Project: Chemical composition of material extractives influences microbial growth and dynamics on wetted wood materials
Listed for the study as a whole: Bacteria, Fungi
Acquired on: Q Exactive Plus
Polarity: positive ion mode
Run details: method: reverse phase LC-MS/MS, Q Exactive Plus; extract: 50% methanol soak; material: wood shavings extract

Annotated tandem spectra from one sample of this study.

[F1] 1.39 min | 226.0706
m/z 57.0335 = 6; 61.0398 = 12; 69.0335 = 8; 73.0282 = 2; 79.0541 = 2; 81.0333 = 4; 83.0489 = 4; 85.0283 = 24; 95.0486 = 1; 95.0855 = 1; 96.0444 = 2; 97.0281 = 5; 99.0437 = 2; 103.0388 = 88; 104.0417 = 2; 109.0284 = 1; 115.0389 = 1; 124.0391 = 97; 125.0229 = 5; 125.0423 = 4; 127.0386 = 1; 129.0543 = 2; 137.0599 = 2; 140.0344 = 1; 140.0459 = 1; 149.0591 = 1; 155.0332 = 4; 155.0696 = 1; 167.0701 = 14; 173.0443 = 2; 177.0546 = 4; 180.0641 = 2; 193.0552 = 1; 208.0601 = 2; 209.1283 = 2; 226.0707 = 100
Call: Ion formula C10H12NO5+; adduct and structure open. (p = 0.99).
Peak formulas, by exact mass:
m/z 57.0335 C3H5O+ loss of C7H7NO4
m/z 69.0335 C4H5O+ loss of C6H7NO4
m/z 81.0333 C5H5O+ loss of C5H7NO4
m/z 83.0489 C5H7O+ loss of C5H5NO4
m/z 85.0283 C4H5O2+ loss of C6H7NO3
m/z 97.0281 C5H5O2+ loss of C5H7NO3
m/z 103.0388 C4H7O3+ loss of C6H5NO2
m/z 124.0391 C6H6NO2+ loss of C4H6O3
m/z 125.0229 C6H5O3+ loss of C4H7NO2
m/z 167.0701 C9H11O3+ loss of CHNO2
m/z 226.0707 C10H12NO5+ precursor
Candidates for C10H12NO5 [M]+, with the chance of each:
O=C(O)CC(O)C[n+]1cccc(C(=O)O)c1 (in silico) (0.09)
O=C(O)c1ccc[n+](CCC(O)C(=O)O)c1 (in silico) (0.07)
not listed (0.84)

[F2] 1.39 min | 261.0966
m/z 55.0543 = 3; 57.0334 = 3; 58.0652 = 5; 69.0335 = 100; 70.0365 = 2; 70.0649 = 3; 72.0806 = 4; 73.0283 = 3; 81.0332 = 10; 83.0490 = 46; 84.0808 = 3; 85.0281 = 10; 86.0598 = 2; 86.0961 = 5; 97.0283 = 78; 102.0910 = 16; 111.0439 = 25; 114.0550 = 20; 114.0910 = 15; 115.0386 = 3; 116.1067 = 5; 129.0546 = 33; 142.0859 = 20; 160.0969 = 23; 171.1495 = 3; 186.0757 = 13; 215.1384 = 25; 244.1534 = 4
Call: Ion formula C11H17O7+; adduct and structure open. (p = 0.94).
Peak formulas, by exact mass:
m/z 69.0335 C4H5O+ loss of C7H12O6
m/z 81.0332 C5H5O+ loss of C6H12O6
m/z 83.0490 C5H7O+ loss of C6H10O6
m/z 85.0281 C4H5O2+ loss of C7H12O5
m/z 97.0283 C5H5O2+ loss of C6H12O5
m/z 111.0439 C6H7O2+ loss of C5H10O5
m/z 129.0546 C6H9O3+ loss of C5H8O4

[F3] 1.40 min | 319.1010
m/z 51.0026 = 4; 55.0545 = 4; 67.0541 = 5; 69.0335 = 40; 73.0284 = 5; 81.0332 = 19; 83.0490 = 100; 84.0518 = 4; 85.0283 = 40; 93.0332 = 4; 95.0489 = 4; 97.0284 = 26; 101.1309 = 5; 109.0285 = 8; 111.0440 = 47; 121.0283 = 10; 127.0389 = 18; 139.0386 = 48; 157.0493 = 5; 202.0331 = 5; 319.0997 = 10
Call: Ion formula C13H19O9+; adduct and structure open. (p = 0.99).
Peak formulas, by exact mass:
m/z 55.0545 C4H7+
m/z 67.0541 C5H7+
m/z 69.0335 C4H5O+
m/z 73.0284 C3H5O2+
m/z 81.0332 C5H5O+
m/z 83.0490 C5H7O+
m/z 85.0283 C4H5O2+
m/z 93.0332 C6H5O+
m/z 95.0489 C6H7O+
m/z 97.0284 C5H5O2+
m/z 109.0285 C6H5O2+
m/z 111.0440 C6H7O2+
m/z 121.0283 C7H5O2+ loss of C6H14O7
m/z 127.0389 C6H7O3+ loss of C7H12O6
m/z 139.0386 C7H7O3+ loss of C6H12O6
m/z 157.0493 C7H9O4+ loss of C6H10O5
m/z 319.0997 C13H19O9+ precursor

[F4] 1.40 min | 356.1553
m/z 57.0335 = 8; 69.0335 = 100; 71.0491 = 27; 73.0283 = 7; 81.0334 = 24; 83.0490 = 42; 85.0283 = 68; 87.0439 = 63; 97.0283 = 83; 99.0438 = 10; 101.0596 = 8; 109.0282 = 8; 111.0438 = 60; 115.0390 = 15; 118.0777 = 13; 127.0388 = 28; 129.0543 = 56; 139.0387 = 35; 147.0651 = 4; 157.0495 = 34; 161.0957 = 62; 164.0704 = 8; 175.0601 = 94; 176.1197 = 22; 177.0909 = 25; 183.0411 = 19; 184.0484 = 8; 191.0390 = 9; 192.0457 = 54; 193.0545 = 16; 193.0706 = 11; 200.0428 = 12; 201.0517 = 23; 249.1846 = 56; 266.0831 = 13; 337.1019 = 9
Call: Ion C13H26NO10+, likely [M+NH4]+ of C13H22O10; structure open. (p = 1.00).
Peak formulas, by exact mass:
m/z 57.0335 C3H5O+
m/z 69.0335 C4H5O+
m/z 71.0491 C4H7O+
m/z 73.0283 C3H5O2+
m/z 81.0334 C5H5O+
m/z 83.0490 C5H7O+
m/z 85.0283 C4H5O2+
m/z 87.0439 C4H7O2+
m/z 97.0283 C5H5O2+
m/z 99.0438 C5H7O2+
m/z 101.0596 C5H9O2+
m/z 109.0282 C6H5O2+
m/z 111.0438 C6H7O2+
m/z 115.0390 C5H7O3+
m/z 118.0777 C9H10+•
m/z 127.0388 C6H7O3+
m/z 129.0543 C6H9O3+
m/z 139.0387 C7H7O3+
m/z 147.0651 C6H11O4+
m/z 157.0495 C7H9O4+ loss of C6H17NO6
m/z 161.0957 C11H13O+ loss of C2H13NO9
m/z 164.0704 C9H10NO2+ loss of C4H16O8
m/z 175.0601 C7H11O5+ loss of C6H15NO5
m/z 176.1197 C12H16O+•
m/z 177.0909 C11H13O2+ loss of C2H13NO8
m/z 193.0706 C7H13O6+ loss of C6H13NO4

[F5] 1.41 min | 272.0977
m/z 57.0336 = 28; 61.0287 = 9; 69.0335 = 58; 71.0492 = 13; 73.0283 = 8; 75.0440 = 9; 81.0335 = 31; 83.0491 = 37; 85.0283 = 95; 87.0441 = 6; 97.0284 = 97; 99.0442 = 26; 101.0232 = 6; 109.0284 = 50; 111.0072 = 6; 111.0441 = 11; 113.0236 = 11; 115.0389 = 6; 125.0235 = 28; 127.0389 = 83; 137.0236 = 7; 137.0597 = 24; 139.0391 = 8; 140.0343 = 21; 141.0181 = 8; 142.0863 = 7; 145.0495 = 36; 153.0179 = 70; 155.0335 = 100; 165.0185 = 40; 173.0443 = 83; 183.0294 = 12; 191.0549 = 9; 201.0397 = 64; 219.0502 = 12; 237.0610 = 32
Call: Ion formula C8H18NO9+; adduct and structure open. (p = 1.00).
Peak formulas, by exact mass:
m/z 57.0336 C3H5O+
m/z 61.0287 C2H5O2+
m/z 69.0335 C4H5O+
m/z 71.0492 C4H7O+
m/z 73.0283 C3H5O2+ loss of C5H13NO7
m/z 75.0440 C3H7O2+ loss of C5H11NO7
m/z 81.0335 C5H5O+ loss of C3H13NO8
m/z 83.0491 C5H7O+ loss of C3H11NO8
m/z 85.0283 C4H5O2+ loss of C4H13NO7
m/z 87.0441 C4H7O2+ loss of C4H11NO7
m/z 97.0284 C5H5O2+ loss of C3H13NO7
m/z 99.0442 C5H7O2+ loss of C3H11NO7
m/z 101.0232 C4H5O3+ loss of C4H13NO6
m/z 109.0284 C6H5O2+ loss of C2H13NO7
m/z 111.0072 C5H3O3+ loss of C3H15NO6
m/z 111.0441 C6H7O2+ loss of C2H11NO7
m/z 113.0236 C5H5O3+ loss of C3H13NO6
m/z 115.0389 C5H7O3+ loss of C3H11NO6
m/z 125.0235 C6H5O3+ loss of C2H13NO6
m/z 127.0389 C6H7O3+ loss of C2H11NO6
m/z 137.0236 C7H5O3+ loss of CH13NO6
m/z 139.0391 C7H7O3+ loss of CH11NO6
m/z 141.0181 C6H5O4+ loss of C2H13NO5
m/z 145.0495 C6H9O4+ loss of C2H9NO5
m/z 153.0179 C7H5O4+ loss of CH13NO5
m/z 155.0335 C7H7O4+ loss of CH11NO5
m/z 173.0443 C7H9O5+ loss of CH9NO4
m/z 183.0294 C8H7O5+ loss of H11NO4
m/z 191.0549 C7H11O6+ loss of CH7NO3
m/z 201.0397 C8H9O6+ loss of H9NO3
m/z 219.0502 C8H11O7+ loss of 2 H2O + NH3
m/z 237.0610 C8H13O8+ loss of H2O + NH3
